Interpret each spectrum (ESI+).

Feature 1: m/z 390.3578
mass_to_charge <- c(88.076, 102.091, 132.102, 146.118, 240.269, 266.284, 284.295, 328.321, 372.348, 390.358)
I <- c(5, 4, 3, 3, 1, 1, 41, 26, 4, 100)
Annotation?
Best ion formula, uncertain: C22H48NO4+. (p = 0.60). Elutes at 9.6 min.
Ranked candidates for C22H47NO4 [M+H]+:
CCCCCCCCCCCCCCN(CCOCCO)CCOCCO 0.26
something else 0.74
Annotated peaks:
88.076 C4H10NO+
102.091 C5H12NO+
132.102 C6H14NO2+
146.118 C7H16NO2+
284.295 C18H38NO+
328.321 C20H42NO2+
372.348 C22H46NO3+
390.358 C22H48NO4+ (precursor)

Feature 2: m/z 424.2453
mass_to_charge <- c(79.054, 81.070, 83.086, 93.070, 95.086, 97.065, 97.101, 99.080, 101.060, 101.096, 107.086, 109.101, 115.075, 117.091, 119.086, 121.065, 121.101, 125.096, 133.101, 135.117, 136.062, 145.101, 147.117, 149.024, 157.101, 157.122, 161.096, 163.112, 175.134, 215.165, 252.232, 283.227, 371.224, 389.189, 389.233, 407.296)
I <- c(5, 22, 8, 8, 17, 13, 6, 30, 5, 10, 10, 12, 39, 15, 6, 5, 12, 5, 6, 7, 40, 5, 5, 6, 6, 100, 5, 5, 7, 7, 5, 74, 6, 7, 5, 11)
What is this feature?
Level 3: LPE 14:1 | C19H38NO7P | [M+H]+. Elutes at 9.3 min.
Annotated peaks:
79.054 C6H7+
81.070 C6H9+
83.086 C6H11+
93.070 C7H9+
95.086 C7H11+
97.065 C6H9O+
97.101 C7H13+
99.080 C6H11O+
101.060 C5H9O2+
101.096 C6H13O+
107.086 C8H11+
109.101 C8H13+
115.075 C6H11O2+
117.091 C6H13O2+
119.086 C9H11+
121.065 C8H9O+
121.101 C9H13+
125.096 C8H13O+
133.101 C10H13+
135.117 C10H15+
145.101 C11H13+
147.117 C11H15+
149.024 C8H5O3+
157.101 C12H13+
157.122 C9H17O2+
161.096 C11H13O+
163.112 C11H15O+
175.134 C9H19O3+
215.165 C12H23O3+
252.232 C16H30NO+
283.227 C17H31O3+

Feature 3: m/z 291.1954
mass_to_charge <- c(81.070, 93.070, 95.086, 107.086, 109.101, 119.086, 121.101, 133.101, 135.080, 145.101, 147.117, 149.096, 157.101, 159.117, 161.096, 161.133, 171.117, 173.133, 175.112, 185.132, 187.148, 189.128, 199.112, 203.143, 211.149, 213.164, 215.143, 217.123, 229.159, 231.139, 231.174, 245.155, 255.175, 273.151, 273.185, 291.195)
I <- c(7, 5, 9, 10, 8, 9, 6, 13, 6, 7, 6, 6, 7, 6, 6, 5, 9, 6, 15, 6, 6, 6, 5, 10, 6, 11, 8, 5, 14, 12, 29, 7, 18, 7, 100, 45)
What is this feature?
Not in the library, but it fragments like parthenolide (C=C1C(=O)OC2C1CCC(C)=CCCC1(C)OC21) offset by +42.0470 = +C3H6. (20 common, 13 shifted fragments) That gives C18H26O3 ([M+H]+). The formula is firmer than the structure. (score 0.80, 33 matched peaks). Elutes at 9.3 min.
Annotated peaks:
81.070 C6H9+
93.070 C7H9+
95.086 C7H11+
107.086 C8H11+
109.101 C8H13+
119.086 C9H11+
121.101 C9H13+
133.101 C10H13+
145.101 C11H13+
147.117 C11H15+
157.101 C12H13+
159.117 C12H15+
161.096 C11H13O+
161.133 C12H17+
171.117 C13H15+
173.133 C13H17+
175.112 C12H15O+
185.132 C14H17+
187.148 C14H19+
189.128 C13H17O+
203.143 C14H19O+
213.164 C16H21+
215.143 C15H19O+
217.123 C14H17O2+
231.139 C15H19O2+
231.174 C16H23O+
255.175 C18H23O+
273.185 C18H25O2+
291.195 C18H27O3+ (precursor)

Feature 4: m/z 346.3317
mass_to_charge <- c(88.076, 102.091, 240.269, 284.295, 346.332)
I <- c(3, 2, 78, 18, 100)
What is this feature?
C20H44NO3+; most likely C20H43NO3 as [M+H]+. No structure assigned. (p = 0.82). Elutes at 9.6 min.
Ranked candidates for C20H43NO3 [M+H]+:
2-[2-(2-hydroxyethoxy)ethyl-tetradecylamino]ethanol, CCCCCCCCCCCCCCN(CCO)CCOCCO 0.46
something else 0.54
Annotated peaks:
88.076 C4H10NO+
240.269 C16H34N+
284.295 C18H38NO+
346.332 C20H44NO3+ (precursor)

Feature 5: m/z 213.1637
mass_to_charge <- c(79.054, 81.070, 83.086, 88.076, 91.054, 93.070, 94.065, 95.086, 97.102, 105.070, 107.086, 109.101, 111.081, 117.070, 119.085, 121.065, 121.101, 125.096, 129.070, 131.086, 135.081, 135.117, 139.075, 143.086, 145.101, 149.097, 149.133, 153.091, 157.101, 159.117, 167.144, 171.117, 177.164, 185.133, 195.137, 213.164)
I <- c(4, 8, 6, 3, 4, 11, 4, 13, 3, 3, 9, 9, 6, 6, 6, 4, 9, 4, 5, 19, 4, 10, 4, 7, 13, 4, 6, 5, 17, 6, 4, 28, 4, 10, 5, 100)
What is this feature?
Ion formula C16H21+; adduct and structure open. (p = 0.99). Elutes at 9.4 min.
Annotated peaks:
79.054 C6H7+
81.070 C6H9+
83.086 C6H11+
91.054 C7H7+
93.070 C7H9+
95.086 C7H11+
97.102 C7H13+
105.070 C8H9+
107.086 C8H11+
109.101 C8H13+
117.070 C9H9+
119.085 C9H11+
121.101 C9H13+
129.070 C10H9+
131.086 C10H11+
135.117 C10H15+
143.086 C11H11+
145.101 C11H13+
149.133 C11H17+
157.101 C12H13+
159.117 C12H15+
171.117 C13H15+
185.133 C14H17+
213.164 C16H21+ (precursor)

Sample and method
Source given for the study: environmental samples
Instrument: Q Exactive
Study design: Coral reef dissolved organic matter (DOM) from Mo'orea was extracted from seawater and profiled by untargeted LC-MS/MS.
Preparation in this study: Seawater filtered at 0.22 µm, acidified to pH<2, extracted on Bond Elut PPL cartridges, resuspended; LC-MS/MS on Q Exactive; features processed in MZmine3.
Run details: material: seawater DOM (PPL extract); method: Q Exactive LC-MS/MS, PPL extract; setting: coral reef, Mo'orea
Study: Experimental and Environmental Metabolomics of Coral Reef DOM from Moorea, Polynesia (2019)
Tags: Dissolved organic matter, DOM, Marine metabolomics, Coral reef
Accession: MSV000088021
